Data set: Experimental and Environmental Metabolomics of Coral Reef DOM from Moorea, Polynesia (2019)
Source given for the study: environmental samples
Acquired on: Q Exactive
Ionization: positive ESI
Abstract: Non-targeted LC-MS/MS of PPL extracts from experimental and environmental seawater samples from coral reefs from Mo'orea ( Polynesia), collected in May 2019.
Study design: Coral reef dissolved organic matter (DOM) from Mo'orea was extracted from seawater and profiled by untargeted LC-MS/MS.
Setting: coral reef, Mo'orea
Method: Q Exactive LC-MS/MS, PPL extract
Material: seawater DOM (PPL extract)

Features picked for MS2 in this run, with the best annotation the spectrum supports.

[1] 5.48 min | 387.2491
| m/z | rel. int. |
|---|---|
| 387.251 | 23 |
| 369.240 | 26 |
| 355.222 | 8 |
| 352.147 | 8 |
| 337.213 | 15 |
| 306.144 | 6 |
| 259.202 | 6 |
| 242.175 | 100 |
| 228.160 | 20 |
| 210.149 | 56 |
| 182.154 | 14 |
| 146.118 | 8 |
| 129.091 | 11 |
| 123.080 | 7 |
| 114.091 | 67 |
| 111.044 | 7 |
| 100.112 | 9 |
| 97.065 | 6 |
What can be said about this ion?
C19H35N2O6+; most likely C19H34N2O6 as [M+H]+. No structure assigned.
Assigned peaks: 387.251 C19H35N2O6+ precursor; 369.240 C19H33N2O5+ (loss of H2O); 337.213 C18H29N2O4+ (loss of CH6O2); 259.202 C13H27N2O3+; 242.175 C13H24NO3+; 228.160 C12H22NO3+; 210.149 C12H20NO2+; 182.154 C11H20NO+; 146.118 C7H16NO2+; 129.091 C7H13O2+; 123.080 C8H11O+; 114.091 C6H12NO+; 111.044 C6H7O2+; 100.112 C6H14N+; 97.065 C6H9O+

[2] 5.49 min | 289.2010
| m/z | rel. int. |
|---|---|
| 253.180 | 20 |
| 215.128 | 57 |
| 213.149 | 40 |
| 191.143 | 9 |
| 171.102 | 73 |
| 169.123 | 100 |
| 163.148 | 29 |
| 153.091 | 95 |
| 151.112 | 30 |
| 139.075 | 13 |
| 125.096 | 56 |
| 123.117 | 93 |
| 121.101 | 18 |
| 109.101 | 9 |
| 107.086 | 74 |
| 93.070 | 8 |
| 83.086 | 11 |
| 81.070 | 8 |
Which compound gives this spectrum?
C15H29O5+; most likely C15H28O5 as [M+H]+. No structure assigned.
Assigned peaks: 253.180 C15H25O3+ (loss of 2 H2O); 215.128 C11H19O4+ (loss of C4H10O); 213.149 C12H21O3+ (loss of C3H8O2); 191.143 C13H19O+ (loss of C2H10O4); 171.102 C9H15O3+; 169.123 C10H17O2+; 163.148 C12H19+; 153.091 C9H13O2+; 151.112 C10H15O+; 139.075 C8H11O2+; 125.096 C8H13O+; 123.117 C9H15+; 121.101 C9H13+; 109.101 C8H13+; 107.086 C8H11+; 93.070 C7H9+; 83.086 C6H11+; 81.070 C6H9+

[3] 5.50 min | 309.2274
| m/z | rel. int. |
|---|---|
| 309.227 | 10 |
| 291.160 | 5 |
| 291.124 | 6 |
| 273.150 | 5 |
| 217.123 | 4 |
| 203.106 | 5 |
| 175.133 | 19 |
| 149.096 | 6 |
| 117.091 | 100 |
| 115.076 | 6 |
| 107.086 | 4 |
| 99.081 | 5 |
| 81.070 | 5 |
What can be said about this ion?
C15H33O6+; most likely C15H32O6 as [M+H]+. No structure assigned.
Assigned peaks: 309.227 C15H33O6+ precursor; 175.133 C9H19O3+; 149.096 C10H13O+; 117.091 C6H13O2+; 115.076 C6H11O2+; 107.086 C8H11+; 99.081 C6H11O+; 81.070 C6H9+

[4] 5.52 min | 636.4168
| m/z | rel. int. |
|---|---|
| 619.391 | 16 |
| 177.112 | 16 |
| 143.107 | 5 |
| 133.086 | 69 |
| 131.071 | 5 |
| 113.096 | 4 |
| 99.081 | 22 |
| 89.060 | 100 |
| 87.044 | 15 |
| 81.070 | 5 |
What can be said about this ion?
C28H62NO14+; most likely C28H58O14 as [M+NH4]+. No structure assigned.
Assigned peaks: 619.391 C28H59O14+ (loss of NH3); 177.112 C8H17O4+; 143.107 C8H15O2+; 133.086 C6H13O3+; 131.071 C6H11O3+; 113.096 C7H13O+; 99.081 C6H11O+; 89.060 C4H9O2+; 87.044 C4H7O2+; 81.070 C6H9+

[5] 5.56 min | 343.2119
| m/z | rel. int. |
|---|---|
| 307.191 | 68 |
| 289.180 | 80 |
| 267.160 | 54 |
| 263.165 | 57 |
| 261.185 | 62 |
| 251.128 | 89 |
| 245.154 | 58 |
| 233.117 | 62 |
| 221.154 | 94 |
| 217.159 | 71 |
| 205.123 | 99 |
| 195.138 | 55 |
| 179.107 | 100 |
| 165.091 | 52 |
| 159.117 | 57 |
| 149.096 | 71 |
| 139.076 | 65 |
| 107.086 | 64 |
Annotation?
Ion formula C18H31O6+; adduct and structure open.
Assigned peaks: 307.191 C18H27O4+ (loss of 2 H2O); 289.180 C18H25O3+ (loss of 3 H2O); 267.160 C15H23O4+ (loss of C3H8O2); 263.165 C16H23O3+ (loss of C2H8O3); 261.185 C17H25O2+ (loss of CH6O4); 245.154 C16H21O2+ (loss of C2H10O4); 221.154 C14H21O2+; 217.159 C15H21O+; 195.138 C12H19O2+; 179.107 C11H15O2+; 165.091 C10H13O2+; 159.117 C12H15+; 149.096 C10H13O+; 139.076 C8H11O2+; 107.086 C8H11+

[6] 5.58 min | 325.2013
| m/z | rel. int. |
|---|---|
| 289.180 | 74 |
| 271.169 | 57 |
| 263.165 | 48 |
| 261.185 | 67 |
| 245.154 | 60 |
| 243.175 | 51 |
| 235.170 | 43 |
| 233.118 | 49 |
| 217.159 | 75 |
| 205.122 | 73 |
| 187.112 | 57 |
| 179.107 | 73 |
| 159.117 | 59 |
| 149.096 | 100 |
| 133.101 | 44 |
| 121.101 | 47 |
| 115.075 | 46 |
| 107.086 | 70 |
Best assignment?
Ion formula C18H29O5+; adduct and structure open.
Assigned peaks: 289.180 C18H25O3+ (loss of 2 H2O); 271.169 C18H23O2+ (loss of 3 H2O); 263.165 C16H23O3+ (loss of C2H6O2); 261.185 C17H25O2+ (loss of CH2O2 + H2O); 245.154 C16H21O2+ (loss of C2H8O3); 243.175 C17H23O+ (loss of CH6O4); 235.170 C15H23O2+ (loss of C3H6O3); 217.159 C15H21O+; 205.122 C13H17O2+; 179.107 C11H15O2+; 159.117 C12H15+; 149.096 C10H13O+; 133.101 C10H13+; 121.101 C9H13+; 115.075 C6H11O2+; 107.086 C8H11+

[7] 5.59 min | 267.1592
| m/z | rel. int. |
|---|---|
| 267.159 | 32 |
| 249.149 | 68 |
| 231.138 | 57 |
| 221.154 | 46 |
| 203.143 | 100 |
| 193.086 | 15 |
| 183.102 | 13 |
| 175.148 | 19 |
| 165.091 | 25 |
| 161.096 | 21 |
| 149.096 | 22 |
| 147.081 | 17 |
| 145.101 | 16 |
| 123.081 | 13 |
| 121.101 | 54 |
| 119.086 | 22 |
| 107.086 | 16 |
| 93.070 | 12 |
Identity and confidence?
Ion formula C15H23O4+; adduct and structure open. Likely class: Prenol lipids.
Assigned peaks: 267.159 C15H23O4+ precursor; 249.149 C15H21O3+ (loss of H2O); 231.138 C15H19O2+ (loss of 2 H2O); 221.154 C14H21O2+ (loss of CH2O2); 203.143 C14H19O+ (loss of CH2O2 + H2O); 193.086 C11H13O3+ (loss of C4H10O); 183.102 C10H15O3+ (loss of C5H8O); 175.148 C13H19+ (loss of C2H4O4); 165.091 C10H13O2+; 161.096 C11H13O+; 149.096 C10H13O+; 147.081 C10H11O+; 145.101 C11H13+; 123.081 C8H11O+; 121.101 C9H13+; 119.086 C9H11+; 107.086 C8H11+; 93.070 C7H9+

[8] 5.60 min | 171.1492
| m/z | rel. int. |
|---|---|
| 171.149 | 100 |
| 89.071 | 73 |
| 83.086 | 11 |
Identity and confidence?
C9H19N2O+; most likely C9H18N2O as [M+H]+. No structure assigned.
Assigned peaks: 171.149 C9H19N2O+ precursor; 89.071 C3H9N2O+ (loss of C6H10); 83.086 C6H11+ (loss of C3H8N2O)
Ranked candidates for C9H18N2O [M+H]+: 2-amino-N-cyclohexylpropanamide, CC(N)C(=O)NC1CCCCC1, p=0.08; 2-(methylamino)-N-(1-methylcyclopentyl)acetamide, CNCC(=O)NC1(C)CCCC1, p=0.04; 1-Cyclohexyl-3-ethylurea, CCNC(=O)NC1CCCCC1, p=0.04; other, p=0.84

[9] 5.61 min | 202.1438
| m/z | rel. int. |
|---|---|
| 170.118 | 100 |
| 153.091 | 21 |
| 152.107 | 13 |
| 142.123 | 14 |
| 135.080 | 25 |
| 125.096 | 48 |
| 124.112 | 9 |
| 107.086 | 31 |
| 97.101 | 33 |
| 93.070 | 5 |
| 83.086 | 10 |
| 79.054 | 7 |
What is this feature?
Ion formula C10H20NO3+; adduct and structure open. Likely class: Fatty Acyls.
Assigned peaks: 170.118 C9H16NO2+ (loss of CH4O); 153.091 C9H13O2+ (loss of CH7NO); 152.107 C9H14NO+ (loss of CH6O2); 142.123 C8H16NO+ (loss of C2H4O2); 135.080 C9H11O+ (loss of CH9NO2); 125.096 C8H13O+ (loss of C2H7NO2); 124.112 C8H14N+ (loss of C2H6O3); 107.086 C8H11+ (loss of C2H9NO3); 97.101 C7H13+; 93.070 C7H9+; 83.086 C6H11+; 79.054 C6H7+

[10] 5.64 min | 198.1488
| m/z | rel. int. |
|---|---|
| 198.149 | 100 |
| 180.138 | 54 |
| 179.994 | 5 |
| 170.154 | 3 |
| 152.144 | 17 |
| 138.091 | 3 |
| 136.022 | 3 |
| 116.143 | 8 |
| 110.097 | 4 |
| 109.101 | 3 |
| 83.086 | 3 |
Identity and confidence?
Ion formula C11H20NO2+; adduct and structure open.
Assigned peaks: 198.149 C11H20NO2+ precursor; 180.138 C11H18NO+ (loss of H2O); 170.154 C10H20NO+ (loss of CO); 152.144 C10H18N+ (loss of CH2O2); 138.091 C8H12NO+ (loss of C3H8O); 116.143 C7H18N+ (loss of C4H2O2); 110.097 C7H12N+ (loss of C4H8O2); 109.101 C8H13+ (loss of C3H7NO2); 83.086 C6H11+

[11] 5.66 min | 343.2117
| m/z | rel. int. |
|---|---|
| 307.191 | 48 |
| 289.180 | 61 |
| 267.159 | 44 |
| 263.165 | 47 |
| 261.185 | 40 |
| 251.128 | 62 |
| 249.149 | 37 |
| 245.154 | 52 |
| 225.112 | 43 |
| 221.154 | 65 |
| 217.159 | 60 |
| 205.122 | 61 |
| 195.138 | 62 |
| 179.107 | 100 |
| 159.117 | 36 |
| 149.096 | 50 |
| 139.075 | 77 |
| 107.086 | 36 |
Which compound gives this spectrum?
Ion formula C18H31O6+; adduct and structure open.
Assigned peaks: 307.191 C18H27O4+ (loss of 2 H2O); 289.180 C18H25O3+ (loss of 3 H2O); 267.159 C15H23O4+ (loss of C3H8O2); 263.165 C16H23O3+ (loss of C2H8O3); 261.185 C17H25O2+ (loss of CH6O4); 249.149 C15H21O3+ (loss of C3H10O3); 245.154 C16H21O2+ (loss of C2H10O4); 225.112 C12H17O4+; 221.154 C14H21O2+; 217.159 C15H21O+; 195.138 C12H19O2+; 179.107 C11H15O2+; 159.117 C12H15+; 149.096 C10H13O+; 139.075 C8H11O2+; 107.086 C8H11+

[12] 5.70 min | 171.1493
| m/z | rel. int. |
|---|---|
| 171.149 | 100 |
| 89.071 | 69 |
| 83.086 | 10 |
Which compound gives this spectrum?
C9H19N2O+; most likely C9H18N2O as [M+H]+. No structure assigned.
Assigned peaks: 171.149 C9H19N2O+ precursor; 89.071 C3H9N2O+ (loss of C6H10); 83.086 C6H11+ (loss of C3H8N2O)
Ranked candidates for C9H18N2O [M+H]+: 2-amino-N-cyclohexylpropanamide, CC(N)C(=O)NC1CCCCC1, p=0.08; 2-(methylamino)-N-(1-methylcyclopentyl)acetamide, CNCC(=O)NC1(C)CCCC1, p=0.04; 1-Cyclohexyl-3-ethylurea, CCNC(=O)NC1CCCCC1, p=0.04; other, p=0.84

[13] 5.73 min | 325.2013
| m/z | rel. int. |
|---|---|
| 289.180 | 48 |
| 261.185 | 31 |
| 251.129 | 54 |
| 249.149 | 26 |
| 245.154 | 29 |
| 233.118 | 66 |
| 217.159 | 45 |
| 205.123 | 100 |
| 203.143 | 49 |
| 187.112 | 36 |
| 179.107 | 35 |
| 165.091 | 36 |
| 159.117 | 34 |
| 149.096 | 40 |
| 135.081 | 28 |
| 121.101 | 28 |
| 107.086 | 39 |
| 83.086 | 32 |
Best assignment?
Ion formula C18H29O5+; adduct and structure open.
Assigned peaks: 289.180 C18H25O3+ (loss of 2 H2O); 261.185 C17H25O2+ (loss of CH2O2 + H2O); 251.129 C14H19O4+ (loss of C4H10O); 249.149 C15H21O3+ (loss of C3H8O2); 245.154 C16H21O2+ (loss of C2H8O3); 217.159 C15H21O+; 205.123 C13H17O2+; 203.143 C14H19O+; 179.107 C11H15O2+; 165.091 C10H13O2+; 159.117 C12H15+; 149.096 C10H13O+; 135.081 C9H11O+; 121.101 C9H13+; 107.086 C8H11+; 83.086 C6H11+

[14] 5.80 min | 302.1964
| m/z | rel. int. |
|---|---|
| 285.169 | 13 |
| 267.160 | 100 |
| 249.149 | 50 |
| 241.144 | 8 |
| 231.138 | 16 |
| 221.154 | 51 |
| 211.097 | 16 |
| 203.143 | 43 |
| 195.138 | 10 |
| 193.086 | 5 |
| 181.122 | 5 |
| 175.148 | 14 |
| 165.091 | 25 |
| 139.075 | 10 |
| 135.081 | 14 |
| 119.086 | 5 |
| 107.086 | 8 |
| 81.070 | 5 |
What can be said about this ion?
Ion formula C15H28NO5+; adduct and structure open.
Assigned peaks: 285.169 C15H25O5+ (loss of NH3); 267.160 C15H23O4+ (loss of H2O + NH3); 249.149 C15H21O3+ (loss of 2 H2O + NH3); 241.144 C13H21O4+ (loss of C2H7NO); 231.138 C15H19O2+ (loss of H9NO3); 221.154 C14H21O2+ (loss of CH7NO3); 203.143 C14H19O+ (loss of CH9NO4); 195.138 C12H19O2+; 181.122 C11H17O2+; 175.148 C13H19+; 165.091 C10H13O2+; 139.075 C8H11O2+; 135.081 C9H11O+; 119.086 C9H11+; 107.086 C8H11+; 81.070 C6H9+

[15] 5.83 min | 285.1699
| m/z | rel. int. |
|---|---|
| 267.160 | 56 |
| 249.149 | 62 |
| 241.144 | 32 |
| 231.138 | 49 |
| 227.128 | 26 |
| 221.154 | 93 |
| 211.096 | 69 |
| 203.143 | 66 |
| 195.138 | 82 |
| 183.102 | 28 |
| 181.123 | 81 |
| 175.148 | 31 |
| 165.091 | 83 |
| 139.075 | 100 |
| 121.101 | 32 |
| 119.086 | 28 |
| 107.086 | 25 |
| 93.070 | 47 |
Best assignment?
Ion formula C15H25O5+; adduct and structure open.
Assigned peaks: 267.160 C15H23O4+ (loss of H2O); 249.149 C15H21O3+ (loss of 2 H2O); 241.144 C13H21O4+ (loss of C2H4O); 231.138 C15H19O2+ (loss of 3 H2O); 227.128 C12H19O4+ (loss of C3H6O); 221.154 C14H21O2+ (loss of CH2O2 + H2O); 211.096 C11H15O4+ (loss of C4H10O); 203.143 C14H19O+ (loss of CH6O4); 195.138 C12H19O2+ (loss of C3H6O3); 183.102 C10H15O3+; 181.123 C11H17O2+; 175.148 C13H19+; 165.091 C10H13O2+; 139.075 C8H11O2+; 121.101 C9H13+; 119.086 C9H11+; 107.086 C8H11+; 93.070 C7H9+

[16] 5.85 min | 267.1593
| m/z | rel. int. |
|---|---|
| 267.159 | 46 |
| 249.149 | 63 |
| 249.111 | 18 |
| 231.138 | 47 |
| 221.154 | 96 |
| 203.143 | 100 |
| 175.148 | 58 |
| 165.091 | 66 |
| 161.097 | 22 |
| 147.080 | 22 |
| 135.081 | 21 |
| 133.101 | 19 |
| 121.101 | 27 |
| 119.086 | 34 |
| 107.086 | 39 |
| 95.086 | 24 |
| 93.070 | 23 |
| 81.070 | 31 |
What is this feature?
Ion formula C15H23O4+; adduct and structure open. Likely class: Prenol lipids.
Assigned peaks: 267.159 C15H23O4+ precursor; 249.149 C15H21O3+ (loss of H2O); 231.138 C15H19O2+ (loss of 2 H2O); 221.154 C14H21O2+ (loss of CH2O2); 203.143 C14H19O+ (loss of CH2O2 + H2O); 175.148 C13H19+ (loss of C2H4O4); 165.091 C10H13O2+; 161.097 C11H13O+; 147.080 C10H11O+; 135.081 C9H11O+; 133.101 C10H13+; 121.101 C9H13+; 119.086 C9H11+; 107.086 C8H11+; 95.086 C7H11+; 93.070 C7H9+; 81.070 C6H9+

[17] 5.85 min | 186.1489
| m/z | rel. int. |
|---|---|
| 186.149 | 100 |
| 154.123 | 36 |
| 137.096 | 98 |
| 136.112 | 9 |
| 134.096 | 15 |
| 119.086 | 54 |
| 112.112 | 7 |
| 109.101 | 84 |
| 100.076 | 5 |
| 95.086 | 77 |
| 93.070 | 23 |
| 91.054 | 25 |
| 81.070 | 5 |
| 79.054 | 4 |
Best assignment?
Ion formula C10H20NO2+; adduct and structure open.
Assigned peaks: 186.149 C10H20NO2+ precursor; 154.123 C9H16NO+ (loss of CH4O); 137.096 C9H13O+ (loss of CH7NO); 136.112 C9H14N+ (loss of CH6O2); 134.096 C9H12N+ (loss of CH8O2); 119.086 C9H11+ (loss of CH9NO2); 112.112 C7H14N+ (loss of C3H6O2); 109.101 C8H13+ (loss of C2H7NO2); 100.076 C5H10NO+ (loss of C5H10O); 95.086 C7H11+ (loss of C3H9NO2); 93.070 C7H9+ (loss of C3H11NO2); 91.054 C7H7+ (loss of C3H13NO2); 81.070 C6H9+; 79.054 C6H7+

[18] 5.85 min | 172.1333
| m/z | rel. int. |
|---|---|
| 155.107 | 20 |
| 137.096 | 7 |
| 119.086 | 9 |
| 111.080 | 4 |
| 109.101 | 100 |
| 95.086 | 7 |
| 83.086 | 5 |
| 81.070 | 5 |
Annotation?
C9H18NO2+; most likely C9H14O2 as [M+NH4]+. No structure assigned.
Assigned peaks: 155.107 C9H15O2+ (loss of NH3); 137.096 C9H13O+ (loss of H2O + NH3); 119.086 C9H11+ (loss of 2 H2O + NH3); 111.080 C7H11O+ (loss of C2H7NO); 109.101 C8H13+ (loss of CH5NO2); 95.086 C7H11+ (loss of C2H7NO2); 83.086 C6H11+ (loss of C3H7NO2); 81.070 C6H9+ (loss of C3H9NO2)

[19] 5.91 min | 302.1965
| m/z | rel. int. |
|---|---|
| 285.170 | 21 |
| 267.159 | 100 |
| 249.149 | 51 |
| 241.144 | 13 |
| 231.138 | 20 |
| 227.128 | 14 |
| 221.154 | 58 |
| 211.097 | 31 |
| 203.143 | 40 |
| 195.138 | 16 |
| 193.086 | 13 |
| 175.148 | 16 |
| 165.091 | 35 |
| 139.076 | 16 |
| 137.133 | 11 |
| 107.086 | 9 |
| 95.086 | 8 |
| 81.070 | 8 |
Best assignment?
C15H28NO5+; most likely C15H24O5 as [M+NH4]+. No structure assigned.
Assigned peaks: 285.170 C15H25O5+ (loss of NH3); 267.159 C15H23O4+ (loss of H2O + NH3); 249.149 C15H21O3+ (loss of 2 H2O + NH3); 241.144 C13H21O4+ (loss of C2H7NO); 231.138 C15H19O2+ (loss of H9NO3); 227.128 C12H19O4+ (loss of C3H9NO); 221.154 C14H21O2+ (loss of CH7NO3); 203.143 C14H19O+ (loss of CH9NO4); 195.138 C12H19O2+; 175.148 C13H19+; 165.091 C10H13O2+; 139.076 C8H11O2+; 137.133 C10H17+; 107.086 C8H11+; 95.086 C7H11+; 81.070 C6H9+

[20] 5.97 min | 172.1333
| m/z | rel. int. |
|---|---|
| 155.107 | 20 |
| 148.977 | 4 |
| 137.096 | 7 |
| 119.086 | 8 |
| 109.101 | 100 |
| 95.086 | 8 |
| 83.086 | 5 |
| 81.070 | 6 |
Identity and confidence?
C9H18NO2+; most likely C9H14O2 as [M+NH4]+. No structure assigned.
Assigned peaks: 155.107 C9H15O2+ (loss of NH3); 137.096 C9H13O+ (loss of H2O + NH3); 119.086 C9H11+ (loss of 2 H2O + NH3); 109.101 C8H13+ (loss of CH5NO2); 95.086 C7H11+ (loss of C2H7NO2); 83.086 C6H11+ (loss of C3H7NO2); 81.070 C6H9+ (loss of C3H9NO2)

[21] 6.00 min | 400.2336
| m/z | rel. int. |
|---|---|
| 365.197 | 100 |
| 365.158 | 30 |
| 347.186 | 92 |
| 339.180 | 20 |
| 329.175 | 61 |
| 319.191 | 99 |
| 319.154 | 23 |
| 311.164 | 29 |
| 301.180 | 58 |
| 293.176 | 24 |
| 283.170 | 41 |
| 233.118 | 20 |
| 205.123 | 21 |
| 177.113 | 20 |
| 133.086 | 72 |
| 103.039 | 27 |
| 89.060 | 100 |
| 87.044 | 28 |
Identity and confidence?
C20H34NO7+; most likely C20H30O7 as [M+NH4]+. No structure assigned.
Assigned peaks: 365.197 C20H29O6+ (loss of H2O + NH3); 347.186 C20H27O5+ (loss of 2 H2O + NH3); 339.180 C18H27O6+ (loss of C2H7NO); 329.175 C20H25O4+ (loss of H9NO3); 319.191 C19H27O4+ (loss of CH7NO3); 319.154 C18H23O5+ (loss of C2H11NO2); 311.164 C20H23O3+ (loss of H11NO4); 301.180 C19H25O3+ (loss of CH9NO4); 283.170 C19H23O2+; 205.123 C13H17O2+; 177.113 C8H17O4+; 133.086 C6H13O3+; 103.039 C4H7O3+; 89.060 C4H9O2+; 87.044 C4H7O2+

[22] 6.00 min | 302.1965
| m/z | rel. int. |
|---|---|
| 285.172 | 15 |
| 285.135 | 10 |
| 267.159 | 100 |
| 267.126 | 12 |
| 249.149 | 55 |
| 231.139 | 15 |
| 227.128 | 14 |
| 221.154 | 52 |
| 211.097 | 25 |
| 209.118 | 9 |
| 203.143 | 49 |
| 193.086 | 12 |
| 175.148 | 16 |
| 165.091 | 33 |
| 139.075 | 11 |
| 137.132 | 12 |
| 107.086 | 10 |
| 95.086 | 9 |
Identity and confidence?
C15H28NO5+; most likely C15H24O5 as [M+NH4]+. No structure assigned.
Assigned peaks: 267.159 C15H23O4+ (loss of H2O + NH3); 249.149 C15H21O3+ (loss of 2 H2O + NH3); 231.139 C15H19O2+ (loss of H9NO3); 227.128 C12H19O4+ (loss of C3H9NO); 221.154 C14H21O2+ (loss of CH7NO3); 209.118 C12H17O3+ (loss of C3H11NO2); 203.143 C14H19O+ (loss of CH9NO4); 175.148 C13H19+; 165.091 C10H13O2+; 139.075 C8H11O2+; 137.132 C10H17+; 107.086 C8H11+; 95.086 C7H11+

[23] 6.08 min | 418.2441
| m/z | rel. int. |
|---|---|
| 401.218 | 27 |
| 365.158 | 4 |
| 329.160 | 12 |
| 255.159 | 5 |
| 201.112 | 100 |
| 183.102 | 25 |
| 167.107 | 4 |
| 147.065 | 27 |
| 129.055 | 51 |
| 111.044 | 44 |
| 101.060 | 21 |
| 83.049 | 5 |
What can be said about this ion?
Ion formula C20H36NO8+; adduct and structure open.
Assigned peaks: 401.218 C20H33O8+ (loss of NH3); 329.160 C16H25O7+ (loss of C4H11NO); 255.159 C14H23O4+; 201.112 C10H17O4+; 183.102 C10H15O3+; 167.107 C10H15O2+; 147.065 C6H11O4+; 129.055 C6H9O3+; 111.044 C6H7O2+; 101.060 C5H9O2+; 83.049 C5H7O+

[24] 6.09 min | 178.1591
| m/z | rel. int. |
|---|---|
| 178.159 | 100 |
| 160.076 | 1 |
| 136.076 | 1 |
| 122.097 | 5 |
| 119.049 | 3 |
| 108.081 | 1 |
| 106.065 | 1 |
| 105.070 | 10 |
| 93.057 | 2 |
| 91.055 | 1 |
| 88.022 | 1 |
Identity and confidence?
C12H20N+; most likely C12H19N as [M+H]+. No structure assigned.
Assigned peaks: 178.159 C12H20N+ precursor; 122.097 C8H12N+ (loss of C4H8); 108.081 C7H10N+ (loss of C5H10); 106.065 C7H8N+ (loss of C5H12); 105.070 C8H9+ (loss of C4H11N); 93.057 C6H7N+•; 91.055 C7H7+ (loss of C5H13N)

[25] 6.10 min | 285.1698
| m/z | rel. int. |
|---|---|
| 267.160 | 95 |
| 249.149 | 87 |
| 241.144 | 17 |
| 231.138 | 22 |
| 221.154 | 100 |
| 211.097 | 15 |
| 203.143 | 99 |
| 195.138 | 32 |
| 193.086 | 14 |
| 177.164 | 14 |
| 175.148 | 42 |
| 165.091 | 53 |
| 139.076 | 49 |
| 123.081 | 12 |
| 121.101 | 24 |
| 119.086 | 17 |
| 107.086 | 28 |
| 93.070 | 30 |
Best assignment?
Ion formula C15H25O5+; adduct and structure open.
Assigned peaks: 267.160 C15H23O4+ (loss of H2O); 249.149 C15H21O3+ (loss of 2 H2O); 241.144 C13H21O4+ (loss of C2H4O); 231.138 C15H19O2+ (loss of 3 H2O); 221.154 C14H21O2+ (loss of CH2O2 + H2O); 211.097 C11H15O4+ (loss of C4H10O); 203.143 C14H19O+ (loss of CH6O4); 195.138 C12H19O2+ (loss of C3H6O3); 177.164 C13H21+; 175.148 C13H19+; 165.091 C10H13O2+; 139.076 C8H11O2+; 123.081 C8H11O+; 121.101 C9H13+; 119.086 C9H11+; 107.086 C8H11+; 93.070 C7H9+

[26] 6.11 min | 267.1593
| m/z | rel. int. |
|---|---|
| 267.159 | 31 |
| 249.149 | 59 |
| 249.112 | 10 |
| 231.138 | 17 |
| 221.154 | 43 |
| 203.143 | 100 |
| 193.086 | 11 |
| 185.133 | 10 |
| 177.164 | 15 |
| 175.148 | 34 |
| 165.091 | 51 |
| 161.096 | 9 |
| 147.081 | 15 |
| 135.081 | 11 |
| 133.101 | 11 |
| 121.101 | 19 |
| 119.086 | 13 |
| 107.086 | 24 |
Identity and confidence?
Ion formula C15H23O4+; adduct and structure open. Likely class: Prenol lipids. Possibly formed in the source.
Assigned peaks: 267.159 C15H23O4+ precursor; 249.149 C15H21O3+ (loss of H2O); 231.138 C15H19O2+ (loss of 2 H2O); 221.154 C14H21O2+ (loss of CH2O2); 203.143 C14H19O+ (loss of CH2O2 + H2O); 193.086 C11H13O3+ (loss of C4H10O); 185.133 C14H17+ (loss of CH6O4); 177.164 C13H21+ (loss of C2H2O4); 175.148 C13H19+ (loss of C2H4O4); 165.091 C10H13O2+; 161.096 C11H13O+; 147.081 C10H11O+; 135.081 C9H11O+; 133.101 C10H13+; 121.101 C9H13+; 119.086 C9H11+; 107.086 C8H11+

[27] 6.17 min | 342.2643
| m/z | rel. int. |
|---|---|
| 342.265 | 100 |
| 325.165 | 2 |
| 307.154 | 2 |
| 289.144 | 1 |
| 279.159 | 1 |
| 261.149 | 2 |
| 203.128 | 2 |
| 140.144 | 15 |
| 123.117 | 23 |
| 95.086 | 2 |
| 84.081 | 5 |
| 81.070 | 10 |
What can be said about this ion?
Ion formula C19H36NO4+; adduct and structure open.
Assigned peaks: 342.265 C19H36NO4+ precursor; 203.128 C10H19O4+; 140.144 C9H18N+; 123.117 C9H15+; 95.086 C7H11+; 84.081 C5H10N+; 81.070 C6H9+

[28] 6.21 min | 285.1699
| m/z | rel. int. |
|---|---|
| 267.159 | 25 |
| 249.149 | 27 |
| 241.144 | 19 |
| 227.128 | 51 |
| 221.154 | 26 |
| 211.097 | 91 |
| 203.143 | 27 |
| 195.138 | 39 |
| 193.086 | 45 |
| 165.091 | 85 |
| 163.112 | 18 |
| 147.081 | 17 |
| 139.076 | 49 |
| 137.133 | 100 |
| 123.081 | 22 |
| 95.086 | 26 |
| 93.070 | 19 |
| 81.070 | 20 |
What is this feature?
Ion formula C15H25O5+; adduct and structure open.
Assigned peaks: 267.159 C15H23O4+ (loss of H2O); 249.149 C15H21O3+ (loss of 2 H2O); 241.144 C13H21O4+ (loss of C2H4O); 227.128 C12H19O4+ (loss of C3H6O); 221.154 C14H21O2+ (loss of CH2O2 + H2O); 211.097 C11H15O4+ (loss of C4H10O); 203.143 C14H19O+ (loss of CH6O4); 195.138 C12H19O2+ (loss of C3H6O3); 165.091 C10H13O2+; 163.112 C11H15O+; 147.081 C10H11O+; 139.076 C8H11O2+; 137.133 C10H17+; 123.081 C8H11O+; 95.086 C7H11+; 93.070 C7H9+; 81.070 C6H9+

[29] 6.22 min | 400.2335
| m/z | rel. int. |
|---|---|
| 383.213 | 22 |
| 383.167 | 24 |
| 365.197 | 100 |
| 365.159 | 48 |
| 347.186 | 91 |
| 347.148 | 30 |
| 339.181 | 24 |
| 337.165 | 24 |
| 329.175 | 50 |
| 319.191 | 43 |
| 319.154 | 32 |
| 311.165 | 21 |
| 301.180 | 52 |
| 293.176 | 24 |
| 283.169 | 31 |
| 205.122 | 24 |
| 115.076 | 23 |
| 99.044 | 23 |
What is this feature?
C20H34NO7+; most likely C20H30O7 as [M+NH4]+. No structure assigned.
Assigned peaks: 365.197 C20H29O6+ (loss of H2O + NH3); 347.186 C20H27O5+ (loss of 2 H2O + NH3); 339.181 C18H27O6+ (loss of C2H7NO); 337.165 C18H25O6+ (loss of C2H9NO); 329.175 C20H25O4+ (loss of H9NO3); 319.191 C19H27O4+ (loss of CH7NO3); 319.154 C18H23O5+ (loss of C2H11NO2); 311.165 C20H23O3+ (loss of H11NO4); 301.180 C19H25O3+ (loss of CH9NO4); 293.176 C17H25O4+; 283.169 C19H23O2+; 205.122 C13H17O2+; 115.076 C6H11O2+; 99.044 C5H7O2+
